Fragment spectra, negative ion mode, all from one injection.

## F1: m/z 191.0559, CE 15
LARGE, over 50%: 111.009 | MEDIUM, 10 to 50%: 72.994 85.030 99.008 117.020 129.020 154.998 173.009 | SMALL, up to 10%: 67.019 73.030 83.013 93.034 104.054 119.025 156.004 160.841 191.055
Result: Composition C7H11O6-; not identified further. Estimated probability 0.93. RT 48 s.
Annotated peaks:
67.019 C4H3O- loss of C3H8O5
72.994 C2HO3- loss of C5H10O3
73.030 C3H5O2- loss of C4H6O4
85.030 C4H5O2- loss of C3H6O4
93.034 C6H5O- loss of CH6O5
99.008 C4H3O3- loss of C3H8O3
111.009 C5H3O3- loss of C2H8O3
117.020 C4H5O4- loss of C3H6O2
129.020 C5H5O4- loss of C2H6O2
191.055 C7H11O6- (precursor)

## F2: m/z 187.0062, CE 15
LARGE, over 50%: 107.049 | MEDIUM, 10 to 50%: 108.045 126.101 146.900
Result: C7H7O4S-; most likely C7H8O4S as [M-H]-. No structure assigned. Estimated probability 0.96. RT 5 s.
Annotated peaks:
107.049 C7H7O- loss of SO3
Possible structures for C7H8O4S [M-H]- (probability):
0.08 p-Cresol sulfate, Cc1ccc(OS(=O)(=O)O)cc1
0.08 (3-methylphenyl) hydrogen sulfate, Cc1cccc(OS(=O)(=O)O)c1
0.04 o-cresol sulfate, Cc1ccccc1OS(=O)(=O)O
0.80 none of these

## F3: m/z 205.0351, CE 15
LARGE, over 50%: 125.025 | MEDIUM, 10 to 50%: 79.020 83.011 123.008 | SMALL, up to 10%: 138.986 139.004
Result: C7H9O7-; most likely C7H10O7 as [M-H]-. No structure assigned. Estimated probability 0.95. RT 78 s.
Annotated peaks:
79.020 C5H3O- loss of C2H6O6
125.025 C6H5O3- loss of CH4O4
Possible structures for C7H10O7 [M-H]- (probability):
0.39 Homocitric acid, O=C(O)CCC(O)(CC(=O)O)C(=O)O
0.11 3-(carboxymethyl)-3-hydroxypentanedioic acid, O=C(O)CC(O)(CC(=O)O)CC(=O)O
0.07 2-methylcitrate, CC(C(=O)O)C(O)(CC(=O)O)C(=O)O
0.43 none of these

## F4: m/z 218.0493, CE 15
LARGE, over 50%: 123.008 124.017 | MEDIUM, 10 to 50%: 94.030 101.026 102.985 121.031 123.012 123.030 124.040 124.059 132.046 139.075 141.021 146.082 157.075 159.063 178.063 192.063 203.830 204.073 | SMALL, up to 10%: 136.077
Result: Ion formula probably C8H12NO4S-. Another ion of the same compound would help confirm this. Estimated probability 0.71. RT 109 s.
Annotated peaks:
94.030 C5H4NO- loss of C3H8O3S
101.026 C4H5O3- loss of C4H7NOS
102.985 C3H3O2S- loss of C5H9NO2
121.031 C7H5O2- loss of CH7NO2S
123.012 C3H7O3S- loss of C5H5NO
124.040 C6H6NO2- loss of C2H6O2S
132.046 C8H6NO- loss of H6O3S
136.077 C8H10NO- loss of H2O3S
141.021 C6H5O4- loss of C2H7NS
146.082 C6H12NO3- loss of C2OS

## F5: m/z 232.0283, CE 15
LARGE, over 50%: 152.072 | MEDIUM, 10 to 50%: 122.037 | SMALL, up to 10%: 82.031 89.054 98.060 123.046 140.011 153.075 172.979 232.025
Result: C8H10NO5S-; most likely C8H11NO5S as [M-H]-. No structure assigned. Likely class: Organic sulfuric acids and derivatives. Estimated probability 0.96. RT 85 s.
Annotated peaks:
123.046 C7H7O2- loss of CH3NO3S
152.072 C8H10NO2- loss of SO3
Possible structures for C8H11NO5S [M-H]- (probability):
0.10 dopamine 3-O-sulfate, NCCc1ccc(O)c(OS(=O)(=O)O)c1
0.09 dopamine 4-O-sulfate, NCCc1ccc(OS(=O)(=O)O)c(O)c1
0.81 none of these

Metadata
Acquired on: Waters SYNAPT G2-S
